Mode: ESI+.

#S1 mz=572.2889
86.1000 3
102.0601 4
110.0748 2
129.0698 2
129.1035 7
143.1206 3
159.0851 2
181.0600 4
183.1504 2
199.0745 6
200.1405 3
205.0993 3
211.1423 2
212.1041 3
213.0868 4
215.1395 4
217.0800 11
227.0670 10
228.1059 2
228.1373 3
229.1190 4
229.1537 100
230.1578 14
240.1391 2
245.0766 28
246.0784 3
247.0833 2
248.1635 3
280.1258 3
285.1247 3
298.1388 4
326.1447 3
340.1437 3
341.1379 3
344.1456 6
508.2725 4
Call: C25H42N5O10+; most likely C25H41N5O10 as [M+H]+. No structure assigned. Estimated probability 0.94. Observed at 3.3 min.
Annotated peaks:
- 199.0745 C13H11O2+
- 217.0800 C6H11N5O4+•
- 227.0670 C9H11N2O5+
- 229.1190 C10H17N2O4+
- 229.1537 C11H21N2O3+
- 245.0766 C9H13N2O6+
- 344.1456 C14H22N3O7+

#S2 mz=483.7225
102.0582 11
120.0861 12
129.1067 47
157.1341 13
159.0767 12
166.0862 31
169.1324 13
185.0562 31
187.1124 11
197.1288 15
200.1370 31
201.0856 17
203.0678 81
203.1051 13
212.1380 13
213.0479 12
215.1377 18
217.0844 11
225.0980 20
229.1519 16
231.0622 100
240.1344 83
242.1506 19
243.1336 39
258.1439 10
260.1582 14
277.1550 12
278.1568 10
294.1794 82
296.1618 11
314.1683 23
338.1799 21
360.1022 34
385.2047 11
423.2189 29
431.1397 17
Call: No annotation. Observed at 3.4 min.

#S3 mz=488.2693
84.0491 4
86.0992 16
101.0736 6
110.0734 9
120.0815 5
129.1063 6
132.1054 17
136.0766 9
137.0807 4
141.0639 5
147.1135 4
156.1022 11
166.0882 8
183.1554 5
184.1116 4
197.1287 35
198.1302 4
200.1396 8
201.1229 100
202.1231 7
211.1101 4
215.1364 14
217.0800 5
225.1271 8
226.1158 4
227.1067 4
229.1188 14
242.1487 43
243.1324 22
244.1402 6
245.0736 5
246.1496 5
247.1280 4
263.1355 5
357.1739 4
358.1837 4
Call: C21H38N5O8+; most likely C21H37N5O8 as [M+H]+. No structure assigned. Estimated probability 0.90. Observed at 3.5 min.
Annotated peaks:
- 120.0815 C8H10N+
- 147.1135 C6H15N2O2+
- 156.1022 C8H14NO2+
- 184.1116 C13H14N+
- 197.1287 C10H17N2O2+
- 200.1396 C9H18N3O2+
- 201.1229 C9H17N2O3+
- 202.1231 C13H16NO+
- 225.1271 C16H17O+
- 227.1067 C15H15O2+
- 229.1188 C10H17N2O4+
- 242.1487 C11H20N3O3+
- 244.1402 C9H18N5O3+
- 245.0736 C4H13N4O8+
- 246.1496 C15H20NO2+
- 263.1355 C9H19N4O5+

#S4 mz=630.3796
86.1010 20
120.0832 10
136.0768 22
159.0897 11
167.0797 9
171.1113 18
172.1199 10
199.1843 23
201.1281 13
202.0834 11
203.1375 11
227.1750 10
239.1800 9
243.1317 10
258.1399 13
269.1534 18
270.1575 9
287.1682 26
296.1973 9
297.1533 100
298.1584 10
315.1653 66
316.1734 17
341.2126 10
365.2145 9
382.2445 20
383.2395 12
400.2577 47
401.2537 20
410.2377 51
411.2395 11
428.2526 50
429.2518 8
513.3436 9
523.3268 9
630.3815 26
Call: C28H52N7O9+; most likely C28H51N7O9 as [M+H]+. No structure assigned. Estimated probability 0.93. Observed at 3.5 min.
Annotated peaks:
- 172.1199 C6H14N5O+
- 201.1281 C14H17O+
- 202.0834 C8H8N7+
- 227.1750 C12H23N2O2+
- 239.1800 C18H23+
- 258.1399 C6H20N5O6+
- 269.1534 C18H21O2+
- 287.1682 C7H23N6O6+
- 296.1973 C15H26N3O3+
- 297.1533 C12H25O8+
- 400.2577 C20H36N2O6+•
- 401.2537 C21H37O7+
- 630.3815 C28H52N7O9+ precursor

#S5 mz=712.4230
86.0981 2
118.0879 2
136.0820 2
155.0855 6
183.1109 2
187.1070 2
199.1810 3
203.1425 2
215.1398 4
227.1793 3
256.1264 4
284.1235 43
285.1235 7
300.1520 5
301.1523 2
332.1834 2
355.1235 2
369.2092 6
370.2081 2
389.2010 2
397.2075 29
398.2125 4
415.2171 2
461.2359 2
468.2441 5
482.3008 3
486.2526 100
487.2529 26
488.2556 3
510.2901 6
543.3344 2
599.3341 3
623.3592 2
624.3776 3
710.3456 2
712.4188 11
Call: C33H58N7O10+; most likely C33H57N7O10 as [M+H]+. No structure assigned. Class: Carboxylic acids and derivatives. Estimated probability 0.92. Observed at 3.6 min.
Annotated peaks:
- 155.0855 C12H11+
- 215.1398 C10H19N2O3+
- 285.1235 C16H17N2O3+
- 300.1520 C8H22N5O7+
- 369.2092 C12H29N6O7+
- 468.2441 C21H34N5O7+
- 712.4188 C33H58N7O10+ precursor

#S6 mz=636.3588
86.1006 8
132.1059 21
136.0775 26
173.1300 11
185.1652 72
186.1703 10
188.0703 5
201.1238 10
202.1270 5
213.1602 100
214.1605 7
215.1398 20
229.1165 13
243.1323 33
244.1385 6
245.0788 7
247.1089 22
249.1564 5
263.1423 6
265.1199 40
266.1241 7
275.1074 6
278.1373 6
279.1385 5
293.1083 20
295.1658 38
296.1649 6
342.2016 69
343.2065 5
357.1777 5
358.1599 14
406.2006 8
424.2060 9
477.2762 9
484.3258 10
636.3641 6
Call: C31H50N5O9+; most likely C31H49N5O9 as [M+H]+. No structure assigned. Estimated probability 0.97. Observed at 3.8 min.
Annotated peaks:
- 185.1652 C10H21N2O+
- 188.0703 C11H10NO2+
- 201.1238 C9H17N2O3+
- 213.1602 C11H21N2O2+
- 215.1398 C10H19N2O3+
- 229.1165 C8H15N5O3+•
- 247.1089 C16H13N3+•
- 249.1564 C9H21N4O4+
- 263.1423 C19H19O+
- 265.1199 C16H15N3O+•
- 278.1373 C15H20NO4+
- 279.1385 C19H19O2+
- 295.1658 C15H23N2O4+
- 296.1649 C19H22NO2+
- 342.2016 C16H28N3O5+
- 358.1599 C15H24N3O7+
- 424.2060 C20H30N3O7+
- 477.2762 C29H37N2O4+
- 636.3641 C31H50N5O9+ precursor

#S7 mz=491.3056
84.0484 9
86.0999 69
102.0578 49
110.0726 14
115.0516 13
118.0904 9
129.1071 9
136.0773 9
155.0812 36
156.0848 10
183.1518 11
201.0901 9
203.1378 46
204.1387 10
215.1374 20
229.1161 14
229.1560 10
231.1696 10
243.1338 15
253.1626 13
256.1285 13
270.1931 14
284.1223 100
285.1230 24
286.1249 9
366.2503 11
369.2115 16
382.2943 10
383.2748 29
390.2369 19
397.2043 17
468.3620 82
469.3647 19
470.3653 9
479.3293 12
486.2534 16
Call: Unassigned. Observed at 3.9 min.

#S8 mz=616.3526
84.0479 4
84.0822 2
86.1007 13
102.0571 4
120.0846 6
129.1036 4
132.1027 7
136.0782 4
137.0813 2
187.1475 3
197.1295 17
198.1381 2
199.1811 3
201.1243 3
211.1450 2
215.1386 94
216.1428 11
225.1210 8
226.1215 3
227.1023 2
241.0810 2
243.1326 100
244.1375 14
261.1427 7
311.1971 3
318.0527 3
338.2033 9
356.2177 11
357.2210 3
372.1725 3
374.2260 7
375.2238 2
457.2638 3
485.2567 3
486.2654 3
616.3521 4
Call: C28H50N5O10+; most likely C28H49N5O10 as [M+H]+. No structure assigned. Estimated probability 0.95. Observed at 4.0 min.
Annotated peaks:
- 132.1027 C6H14NO2+
- 215.1386 C10H19N2O3+
- 243.1326 C11H19N2O4+
- 338.2033 C12H28N5O6+
- 356.2177 C17H30N3O5+
- 616.3521 C28H50N5O10+ precursor

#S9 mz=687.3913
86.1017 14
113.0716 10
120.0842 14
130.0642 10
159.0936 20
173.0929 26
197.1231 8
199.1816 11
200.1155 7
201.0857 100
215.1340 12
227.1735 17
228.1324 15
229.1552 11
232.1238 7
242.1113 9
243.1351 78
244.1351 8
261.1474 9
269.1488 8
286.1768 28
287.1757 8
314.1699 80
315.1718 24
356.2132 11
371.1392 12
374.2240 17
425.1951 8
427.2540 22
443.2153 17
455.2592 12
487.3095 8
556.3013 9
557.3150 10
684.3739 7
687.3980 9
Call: C31H55N6O11+; most likely C31H54N6O11 as [M+H]+. No structure assigned. Estimated probability 0.94. Observed at 4.0 min.
Annotated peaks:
- 113.0716 C5H9N2O+
- 130.0642 C9H8N+
- 173.0929 C7H13N2O3+
- 197.1231 C5H17N4O4+
- 228.1324 C8H16N6O2+•
- 229.1552 C11H21N2O3+
- 243.1351 C12H15N6+
- 261.1474 C16H21O3+
- 269.1488 C13H21N2O4+
- 286.1768 C13H24N3O4+
- 287.1757 C17H23N2O2+
- 314.1699 C14H24N3O5+
- 556.3013 C30H42N3O7+
- 687.3980 C31H55N6O11+ precursor

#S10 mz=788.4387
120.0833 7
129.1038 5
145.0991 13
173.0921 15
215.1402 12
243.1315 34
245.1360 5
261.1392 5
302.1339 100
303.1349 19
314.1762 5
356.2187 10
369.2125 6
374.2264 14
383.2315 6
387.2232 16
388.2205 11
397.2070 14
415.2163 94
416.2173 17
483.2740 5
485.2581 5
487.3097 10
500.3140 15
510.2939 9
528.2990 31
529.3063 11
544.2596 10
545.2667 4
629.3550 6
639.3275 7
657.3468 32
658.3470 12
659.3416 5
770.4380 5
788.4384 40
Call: C35H62N7O13+; most likely C35H61N7O13 as [M+H]+. No structure assigned. Class: Carboxylic acids and derivatives. Estimated probability 0.93. Observed at 4.0 min.
Annotated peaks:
- 173.0921 C7H13N2O3+
- 215.1402 C13H17N3+•
- 243.1315 C9H17N5O3+•
- 261.1392 C18H17N2+
- 383.2315 C23H31N2O3+
- 483.2740 C18H39N6O9+
- 510.2939 C24H40N5O7+
- 529.3063 C21H45N4O11+
- 658.3470 C33H48N5O9+
- 788.4384 C35H62N7O13+ precursor

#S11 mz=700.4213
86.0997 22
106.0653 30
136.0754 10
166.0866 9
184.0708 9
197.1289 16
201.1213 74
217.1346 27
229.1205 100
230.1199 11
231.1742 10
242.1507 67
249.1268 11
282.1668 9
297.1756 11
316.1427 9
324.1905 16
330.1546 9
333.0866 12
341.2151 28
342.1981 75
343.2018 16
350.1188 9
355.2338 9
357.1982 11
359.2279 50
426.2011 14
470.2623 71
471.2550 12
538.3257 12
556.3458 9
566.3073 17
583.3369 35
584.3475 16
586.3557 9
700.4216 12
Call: The ion is C32H58N7O10+. Class: Carboxylic acids and derivatives. Estimated probability 0.96. Observed at 4.3 min.
Annotated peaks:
- 106.0653 C7H8N+
- 136.0754 C8H10NO+
- 166.0866 C9H12NO2+
- 184.0708 C7H10N3O3+
- 197.1289 C10H17N2O2+
- 231.1742 C16H23O+
- 242.1507 C11H20N3O3+
- 249.1268 C18H17O+
- 297.1756 C10H25N4O6+
- 324.1905 C16H26N3O4+
- 357.1982 C12H29N4O8+
- 359.2279 C16H31N4O5+
- 426.2011 C20H30N2O8+•
- 470.2623 C21H36N5O7+
- 471.2550 C20H35N6O7+
- 566.3073 C28H44N3O9+
- 700.4216 C32H58N7O10+ precursor

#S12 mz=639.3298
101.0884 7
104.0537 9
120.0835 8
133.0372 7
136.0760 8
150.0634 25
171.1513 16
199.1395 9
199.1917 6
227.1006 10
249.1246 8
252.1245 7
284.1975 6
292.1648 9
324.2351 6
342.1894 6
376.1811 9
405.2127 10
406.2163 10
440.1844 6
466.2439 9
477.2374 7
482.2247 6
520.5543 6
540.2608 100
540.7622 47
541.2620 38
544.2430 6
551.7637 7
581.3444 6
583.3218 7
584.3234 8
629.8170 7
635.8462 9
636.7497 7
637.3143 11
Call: No confident match or formula. Observed at 4.4 min.

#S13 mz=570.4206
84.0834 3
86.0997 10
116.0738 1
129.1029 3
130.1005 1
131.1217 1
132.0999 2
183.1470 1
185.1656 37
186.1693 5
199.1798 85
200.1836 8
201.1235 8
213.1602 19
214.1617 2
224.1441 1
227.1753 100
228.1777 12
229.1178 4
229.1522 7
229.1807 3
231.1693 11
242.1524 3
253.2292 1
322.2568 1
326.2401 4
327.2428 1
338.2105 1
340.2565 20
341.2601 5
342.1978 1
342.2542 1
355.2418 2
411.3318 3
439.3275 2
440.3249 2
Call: C29H56N5O6+; most likely C29H55N5O6 as [M+H]+. No structure assigned. Estimated probability 0.96. Observed at 4.5 min.
Annotated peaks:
- 185.1656 C10H21N2O+
- 199.1798 C11H23N2O+
- 201.1235 C9H17N2O3+
- 213.1602 C11H21N2O2+
- 227.1753 C12H23N2O2+
- 229.1178 C10H17N2O4+
- 231.1693 C11H23N2O3+
- 326.2401 C12H32N5O5+
- 340.2565 C13H34N5O5+

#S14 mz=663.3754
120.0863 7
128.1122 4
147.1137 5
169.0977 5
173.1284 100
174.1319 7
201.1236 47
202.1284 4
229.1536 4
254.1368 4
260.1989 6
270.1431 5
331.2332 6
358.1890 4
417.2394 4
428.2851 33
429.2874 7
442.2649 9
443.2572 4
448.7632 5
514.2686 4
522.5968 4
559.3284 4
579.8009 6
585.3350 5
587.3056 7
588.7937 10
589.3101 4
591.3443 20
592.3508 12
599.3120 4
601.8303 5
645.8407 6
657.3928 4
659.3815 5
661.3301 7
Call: Unknown. Observed at 4.5 min.

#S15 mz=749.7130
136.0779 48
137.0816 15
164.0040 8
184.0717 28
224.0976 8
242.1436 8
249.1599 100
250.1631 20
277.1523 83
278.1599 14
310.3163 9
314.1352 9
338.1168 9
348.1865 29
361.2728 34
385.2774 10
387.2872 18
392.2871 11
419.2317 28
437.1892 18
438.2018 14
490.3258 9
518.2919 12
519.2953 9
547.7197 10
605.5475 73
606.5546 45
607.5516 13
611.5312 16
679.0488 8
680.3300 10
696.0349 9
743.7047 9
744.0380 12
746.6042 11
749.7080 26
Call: No annotation. Observed at 6.2 min.

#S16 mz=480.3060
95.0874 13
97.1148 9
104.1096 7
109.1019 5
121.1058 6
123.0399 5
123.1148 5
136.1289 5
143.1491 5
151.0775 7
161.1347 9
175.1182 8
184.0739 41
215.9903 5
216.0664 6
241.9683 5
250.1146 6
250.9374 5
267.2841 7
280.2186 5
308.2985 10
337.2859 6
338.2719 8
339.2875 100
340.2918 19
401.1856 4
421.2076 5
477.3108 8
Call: The ion is C23H47NO7P+. Class: Glycerophospholipids. Estimated probability 0.99. Observed at 6.3 min.
Annotated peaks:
- 109.1019 C8H13+
- 184.0739 C5H15NO4P+
- 337.2859 C18H42O3P+
- 339.2875 C21H39O3+

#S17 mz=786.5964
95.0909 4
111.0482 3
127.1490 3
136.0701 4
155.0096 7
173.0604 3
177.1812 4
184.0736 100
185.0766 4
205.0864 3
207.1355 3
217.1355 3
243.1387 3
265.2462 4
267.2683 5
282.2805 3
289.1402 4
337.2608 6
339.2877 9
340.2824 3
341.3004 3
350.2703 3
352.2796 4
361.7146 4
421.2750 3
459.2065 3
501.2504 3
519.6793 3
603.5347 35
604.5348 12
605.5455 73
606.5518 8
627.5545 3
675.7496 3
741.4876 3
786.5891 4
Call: phosphatidylcholine; PC 36:2; C44H84NO8P; [M+H]+. Observed at 6.4 min.
Annotated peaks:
- 155.0096 C3H8O5P+
- 184.0736 C5H15NO4P+
- 267.2683 C18H35O+
- 339.2877 C21H39O3+
- 603.5347 C39H71O4+

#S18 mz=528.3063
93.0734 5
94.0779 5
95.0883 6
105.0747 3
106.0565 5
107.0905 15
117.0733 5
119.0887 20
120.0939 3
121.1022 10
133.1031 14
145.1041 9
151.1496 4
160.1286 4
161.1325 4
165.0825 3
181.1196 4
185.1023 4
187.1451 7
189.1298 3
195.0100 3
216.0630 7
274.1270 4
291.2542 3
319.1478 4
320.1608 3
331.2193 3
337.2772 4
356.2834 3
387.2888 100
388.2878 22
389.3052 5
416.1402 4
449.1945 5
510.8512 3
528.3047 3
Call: [M+H]+ of LPE 22:5, C27H46NO7P (rule-based lipid annotation). Observed at 6.5 min.
Annotated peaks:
- 161.1325 C12H17+
- 216.0630 C5H15NO6P+
- 387.2888 C25H39O3+
- 389.3052 C25H41O3+
- 528.3047 C27H47NO7P+ precursor

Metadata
Source: Homo sapiens
Instrument: maXis
Preparation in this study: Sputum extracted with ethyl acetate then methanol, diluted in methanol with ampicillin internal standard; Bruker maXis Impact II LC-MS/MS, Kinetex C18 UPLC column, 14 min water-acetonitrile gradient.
Sample metadata: extract: ethyl acetate and methanol; clinical group: cystic fibrosis; method: Bruker maXis Impact II, C18 reversed-phase LC-MS/MS; material: sputum
Study: Longitudinal CF Sputum Samples
Repository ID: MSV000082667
